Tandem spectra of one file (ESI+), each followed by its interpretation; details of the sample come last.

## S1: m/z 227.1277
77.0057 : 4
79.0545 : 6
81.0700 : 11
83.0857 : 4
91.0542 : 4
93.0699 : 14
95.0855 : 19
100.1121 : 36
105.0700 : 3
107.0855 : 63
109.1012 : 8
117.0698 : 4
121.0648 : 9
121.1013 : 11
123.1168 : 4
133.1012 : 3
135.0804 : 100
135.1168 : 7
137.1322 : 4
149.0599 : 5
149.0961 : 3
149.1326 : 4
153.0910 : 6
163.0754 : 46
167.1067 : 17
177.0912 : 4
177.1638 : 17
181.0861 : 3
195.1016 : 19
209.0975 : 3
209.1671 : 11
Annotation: C12H19O4+; most likely C12H18O4 as [M+H]+. No structure assigned. Estimated probability 0.90. tR 540 s.
Peak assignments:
- 79.0545 C6H7+ (loss of C6H12O4)
- 81.0700 C6H9+ (loss of C6H10O4)
- 93.0699 C7H9+ (loss of C5H10O4)
- 95.0855 C7H11+ (loss of C5H8O4)
- 107.0855 C8H11+ (loss of C4H8O4)
- 109.1012 C8H13+ (loss of C4H6O4)
- 117.0698 C9H9+ (loss of C3H10O4)
- 121.0648 C8H9O+ (loss of C4H10O3)
- 121.1013 C9H13+ (loss of C3H6O4)
- 123.1168 C9H15+ (loss of C3H4O4)
- 135.0804 C9H11O+ (loss of C3H8O3)
- 135.1168 C10H15+ (loss of C2H4O4)
- 149.0599 C9H9O2+ (loss of C3H10O2)
- 153.0910 C9H13O2+ (loss of C3H6O2)
- 163.0754 C10H11O2+ (loss of C2H8O2)
- 167.1067 C10H15O2+ (loss of C2H4O2)
- 177.0912 C11H13O2+ (loss of CH6O2)
- 195.1016 C11H15O3+ (loss of CH4O)

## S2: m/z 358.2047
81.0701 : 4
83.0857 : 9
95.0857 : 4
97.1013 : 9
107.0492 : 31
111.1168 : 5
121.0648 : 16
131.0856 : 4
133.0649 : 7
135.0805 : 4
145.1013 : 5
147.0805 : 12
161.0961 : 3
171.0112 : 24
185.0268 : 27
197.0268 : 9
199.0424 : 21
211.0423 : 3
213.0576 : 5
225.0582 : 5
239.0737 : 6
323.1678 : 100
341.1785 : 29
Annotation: Composition C18H32NO4S+; not identified further. Estimated probability 0.99. tR 549 s.
Peak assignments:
- 81.0701 C6H9+
- 83.0857 C6H11+
- 97.1013 C7H13+
- 107.0492 C7H7O+
- 111.1168 C8H15+
- 121.0648 C8H9O+
- 131.0856 C10H11+
- 133.0649 C9H9O+
- 135.0805 C9H11O+
- 145.1013 C11H13+
- 147.0805 C10H11O+
- 171.0112 C7H7O3S+ (loss of C11H25NO)
- 185.0268 C8H9O3S+ (loss of C10H23NO)
- 199.0424 C9H11O3S+ (loss of C9H21NO)
- 213.0576 C10H13O3S+ (loss of C8H19NO)
- 323.1678 C18H27O3S+ (loss of H2O + NH3)
- 341.1785 C18H29O4S+ (loss of NH3)

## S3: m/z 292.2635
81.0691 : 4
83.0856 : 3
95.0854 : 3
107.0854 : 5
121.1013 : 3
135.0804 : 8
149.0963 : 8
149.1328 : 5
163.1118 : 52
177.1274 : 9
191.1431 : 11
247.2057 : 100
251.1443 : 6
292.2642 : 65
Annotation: Composition C19H34NO+; not identified further. Estimated probability 1.00. tR 544 s.
Peak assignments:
- 81.0691 C6H9+
- 107.0854 C8H11+ (loss of C11H23NO)
- 135.0804 C9H11O+ (loss of C10H23N)
- 149.0963 C10H13O+ (loss of C9H21N)
- 149.1328 C11H17+ (loss of C8H17NO)
- 163.1118 C11H15O+ (loss of C8H19N)
- 177.1274 C12H17O+ (loss of C7H17N)
- 191.1431 C13H19O+ (loss of C6H15N)
- 247.2057 C17H27O+ (loss of C2H7N)
- 292.2642 precursor

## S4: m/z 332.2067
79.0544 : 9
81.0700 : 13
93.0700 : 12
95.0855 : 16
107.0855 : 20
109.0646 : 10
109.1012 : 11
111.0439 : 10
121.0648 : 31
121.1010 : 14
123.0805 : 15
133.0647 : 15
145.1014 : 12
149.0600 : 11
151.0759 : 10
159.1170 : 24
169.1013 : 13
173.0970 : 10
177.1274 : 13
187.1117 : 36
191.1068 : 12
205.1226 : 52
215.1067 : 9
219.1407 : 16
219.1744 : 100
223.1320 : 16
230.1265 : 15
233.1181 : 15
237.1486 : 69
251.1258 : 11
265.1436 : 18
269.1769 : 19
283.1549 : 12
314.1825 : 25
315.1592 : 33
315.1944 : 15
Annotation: C16H30NO6+; most likely C16H26O6 as [M+NH4]+. No structure assigned. Estimated probability 0.96. tR 538 s.
Peak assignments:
- 79.0544 C6H7+
- 81.0700 C6H9+
- 93.0700 C7H9+
- 95.0855 C7H11+
- 107.0855 C8H11+
- 109.0646 C7H9O+
- 109.1012 C8H13+
- 111.0439 C6H7O2+
- 121.0648 C8H9O+
- 121.1010 C9H13+
- 123.0805 C8H11O+
- 133.0647 C9H9O+ (loss of C7H21NO5)
- 145.1014 C11H13+ (loss of C5H17NO6)
- 149.0600 C9H9O2+ (loss of C7H21NO4)
- 151.0759 C9H11O2+ (loss of C7H19NO4)
- 159.1170 C12H15+ (loss of C4H15NO6)
- 169.1013 C13H13+ (loss of C3H17NO6)
- 173.0970 C12H13O+ (loss of C4H17NO5)
- 177.1274 C12H17O+ (loss of C4H13NO5)
- 187.1117 C13H15O+ (loss of C3H15NO5)
- 205.1226 C13H17O2+ (loss of C3H13NO4)
- 215.1067 C14H15O2+ (loss of C2H15NO4)
- 219.1744 C15H23O+ (loss of CH7NO5)
- 223.1320 C13H19O3+ (loss of C3H11NO3)
- 233.1181 C14H17O3+ (loss of C2H13NO3)
- 237.1486 C14H21O3+ (loss of C2H9NO3)
- 265.1436 C15H21O4+ (loss of CH9NO2)
- 283.1549 C15H23O5+ (loss of CH7NO)

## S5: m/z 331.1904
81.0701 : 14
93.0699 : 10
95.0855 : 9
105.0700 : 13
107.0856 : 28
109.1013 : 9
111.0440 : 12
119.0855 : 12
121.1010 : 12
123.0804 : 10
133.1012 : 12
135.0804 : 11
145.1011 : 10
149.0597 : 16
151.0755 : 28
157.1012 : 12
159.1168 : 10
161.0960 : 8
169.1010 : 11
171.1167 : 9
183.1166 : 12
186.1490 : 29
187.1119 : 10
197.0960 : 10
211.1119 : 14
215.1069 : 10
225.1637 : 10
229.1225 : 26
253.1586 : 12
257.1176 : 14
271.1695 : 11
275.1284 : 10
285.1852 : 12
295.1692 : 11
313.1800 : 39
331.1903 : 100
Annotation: Composition C20H27O4+; not identified further. Estimated probability 1.00. tR 539 s.
Peak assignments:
- 81.0701 C6H9+
- 93.0699 C7H9+
- 95.0855 C7H11+
- 105.0700 C8H9+
- 107.0856 C8H11+
- 109.1013 C8H13+
- 111.0440 C6H7O2+
- 119.0855 C9H11+
- 121.1010 C9H13+
- 123.0804 C8H11O+
- 133.1012 C10H13+ (loss of C10H14O4)
- 135.0804 C9H11O+ (loss of C11H16O3)
- 145.1011 C11H13+ (loss of C9H14O4)
- 149.0597 C9H9O2+ (loss of C11H18O2)
- 151.0755 C9H11O2+ (loss of C11H16O2)
- 157.1012 C12H13+ (loss of C8H14O4)
- 159.1168 C12H15+ (loss of C8H12O4)
- 161.0960 C11H13O+ (loss of C9H14O3)
- 169.1010 C13H13+ (loss of C7H14O4)
- 171.1167 C13H15+ (loss of C7H12O4)
- 183.1166 C14H15+ (loss of C6H12O4)
- 187.1119 C13H15O+ (loss of C7H12O3)
- 197.0960 C14H13O+ (loss of C6H14O3)
- 211.1119 C15H15O+ (loss of C5H12O3)
- 215.1069 C14H15O2+ (loss of C6H12O2)
- 225.1637 C17H21+ (loss of C3H6O4)
- 229.1225 C15H17O2+ (loss of C5H10O2)
- 253.1586 C18H21O+ (loss of C2H6O3)
- 257.1176 C16H17O3+ (loss of C4H10O)
- 271.1695 C18H23O2+ (loss of C2H4O2)
- 275.1284 C16H19O4+ (loss of C4H8)
- 285.1852 C19H25O2+ (loss of CH2O2)
- 295.1692 C20H23O2+ (loss of 2 H2O)
- 313.1800 C20H25O3+ (loss of H2O)
- 331.1903 precursor

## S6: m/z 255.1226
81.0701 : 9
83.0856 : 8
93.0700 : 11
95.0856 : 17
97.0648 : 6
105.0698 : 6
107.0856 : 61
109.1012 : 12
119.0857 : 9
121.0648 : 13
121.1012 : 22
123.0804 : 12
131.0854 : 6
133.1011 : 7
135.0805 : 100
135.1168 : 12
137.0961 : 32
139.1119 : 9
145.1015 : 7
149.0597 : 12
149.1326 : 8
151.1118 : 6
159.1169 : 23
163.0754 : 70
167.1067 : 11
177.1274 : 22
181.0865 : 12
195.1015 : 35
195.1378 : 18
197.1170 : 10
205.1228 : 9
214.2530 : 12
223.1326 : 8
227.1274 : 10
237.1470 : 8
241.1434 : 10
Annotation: Composition C13H19O5+; not identified further. Estimated probability 1.00. tR 543 s.
Peak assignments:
- 81.0701 C6H9+ (loss of C7H10O5)
- 83.0856 C6H11+ (loss of C7H8O5)
- 93.0700 C7H9+ (loss of C6H10O5)
- 95.0856 C7H11+ (loss of C6H8O5)
- 97.0648 C6H9O+ (loss of C7H10O4)
- 105.0698 C8H9+ (loss of C5H10O5)
- 107.0856 C8H11+ (loss of C5H8O5)
- 109.1012 C8H13+ (loss of C5H6O5)
- 119.0857 C9H11+ (loss of C4H8O5)
- 121.0648 C8H9O+ (loss of C5H10O4)
- 121.1012 C9H13+ (loss of C4H6O5)
- 123.0804 C8H11O+ (loss of C5H8O4)
- 131.0854 C10H11+ (loss of C3H8O5)
- 133.1011 C10H13+ (loss of C3H6O5)
- 135.0805 C9H11O+ (loss of C4H8O4)
- 135.1168 C10H15+ (loss of C3H4O5)
- 137.0961 C9H13O+ (loss of C4H6O4)
- 139.1119 C9H15O+ (loss of C4H4O4)
- 145.1015 C11H13+ (loss of C2H6O5)
- 149.0597 C9H9O2+ (loss of C4H10O3)
- 149.1326 C11H17+ (loss of C2H2O5)
- 151.1118 C10H15O+ (loss of C3H4O4)
- 159.1169 C12H15+ (loss of CH4O5)
- 163.0754 C10H11O2+ (loss of C3H8O3)
- 167.1067 C10H15O2+ (loss of C3H4O3)
- 177.1274 C12H17O+ (loss of CH2O4)
- 181.0865 C10H13O3+ (loss of C3H6O2)
- 195.1015 C11H15O3+ (loss of C2H4O2)
- 197.1170 C11H17O3+ (loss of C2H2O2)
- 227.1274 C12H19O4+ (loss of CO)

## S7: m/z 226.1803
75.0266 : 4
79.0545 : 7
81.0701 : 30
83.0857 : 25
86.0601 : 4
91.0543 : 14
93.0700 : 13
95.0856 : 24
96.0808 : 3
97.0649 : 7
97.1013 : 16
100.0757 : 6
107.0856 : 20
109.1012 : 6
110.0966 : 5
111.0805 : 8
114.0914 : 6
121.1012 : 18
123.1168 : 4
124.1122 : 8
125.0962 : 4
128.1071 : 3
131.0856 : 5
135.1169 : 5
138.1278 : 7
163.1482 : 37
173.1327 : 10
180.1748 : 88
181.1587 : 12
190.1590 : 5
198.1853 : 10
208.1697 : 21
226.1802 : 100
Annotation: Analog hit: Brassylic acid | O=C(O)CCCCCCCCCCCC(=O)O | [M+H-H2O]+ | delta -0.9840 | +HN -O. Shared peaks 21, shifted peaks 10. Ion formula C13H24NO2+. Likely change: O replaced by NH (such as acid to amide). The formula is firmer than the structure. tR 550 s.
Peak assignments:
- 79.0545 C6H7+ (loss of C7H17NO2)
- 81.0701 C6H9+ (loss of C7H15NO2)
- 83.0857 C6H11+ (loss of C7H13NO2)
- 91.0543 C7H7+ (loss of C6H17NO2)
- 93.0700 C7H9+ (loss of C6H15NO2)
- 95.0856 C7H11+ (loss of C6H13NO2)
- 96.0808 C6H10N+ (loss of C7H14O2)
- 97.0649 C6H9O+ (loss of C7H15NO)
- 97.1013 C7H13+ (loss of C6H11NO2)
- 100.0757 C5H10NO+ (loss of C8H14O)
- 107.0856 C8H11+ (loss of C5H13NO2)
- 109.1012 C8H13+ (loss of C5H11NO2)
- 110.0966 C7H12N+ (loss of C6H12O2)
- 111.0805 C7H11O+ (loss of C6H13NO)
- 114.0914 C6H12NO+ (loss of C7H12O)
- 121.1012 C9H13+ (loss of C4H11NO2)
- 123.1168 C9H15+ (loss of C4H9NO2)
- 124.1122 C8H14N+ (loss of C5H10O2)
- 125.0962 C8H13O+ (loss of C5H11NO)
- 128.1071 C7H14NO+ (loss of C6H10O)
- 131.0856 C10H11+ (loss of C3H13NO2)
- 135.1169 C10H15+ (loss of C3H9NO2)
- 138.1278 C9H16N+ (loss of C4H8O2)
- 163.1482 C12H19+ (loss of CH5NO2)
- 173.1327 C13H17+ (loss of 2 H2O + NH3)
- 180.1748 C12H22N+ (loss of CH2O2)
- 181.1587 C12H21O+ (loss of CH3NO)
- 190.1590 C13H20N+ (loss of 2 H2O)
- 208.1697 C13H22NO+ (loss of H2O)
- 226.1802 precursor

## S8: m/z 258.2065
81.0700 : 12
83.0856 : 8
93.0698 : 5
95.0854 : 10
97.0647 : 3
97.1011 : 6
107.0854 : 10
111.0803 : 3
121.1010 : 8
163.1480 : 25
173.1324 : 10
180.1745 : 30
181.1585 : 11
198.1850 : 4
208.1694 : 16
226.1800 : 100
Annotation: Composition C14H28NO3+; not identified further. Estimated probability 1.00. tR 550 s.
Peak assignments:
- 81.0700 C6H9+ (loss of C8H19NO3)
- 83.0856 C6H11+ (loss of C8H17NO3)
- 93.0698 C7H9+ (loss of C7H19NO3)
- 95.0854 C7H11+ (loss of C7H17NO3)
- 97.1011 C7H13+ (loss of C7H15NO3)
- 107.0854 C8H11+ (loss of C6H17NO3)
- 121.1010 C9H13+ (loss of C5H15NO3)
- 163.1480 C12H19+ (loss of C2H9NO3)
- 173.1324 C13H17+ (loss of CH11NO3)
- 180.1745 C12H22N+ (loss of C2H6O3)
- 181.1585 C12H21O+ (loss of C2H7NO2)
- 198.1850 C12H24NO+ (loss of C2H4O2)
- 208.1694 C13H22NO+ (loss of CH6O2)
- 226.1800 C13H24NO2+ (loss of CH4O)

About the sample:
Source given for the study: environmental samples
Mass spectrometer: Q Exactive
Preparation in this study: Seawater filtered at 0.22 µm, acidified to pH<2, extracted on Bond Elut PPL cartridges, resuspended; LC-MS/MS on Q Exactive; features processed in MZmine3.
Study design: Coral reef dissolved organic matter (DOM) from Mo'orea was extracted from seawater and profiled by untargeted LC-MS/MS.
Method: Q Exactive LC-MS/MS, PPL extract
Material: seawater DOM (PPL extract)
Setting: coral reef, Mo'orea
Project: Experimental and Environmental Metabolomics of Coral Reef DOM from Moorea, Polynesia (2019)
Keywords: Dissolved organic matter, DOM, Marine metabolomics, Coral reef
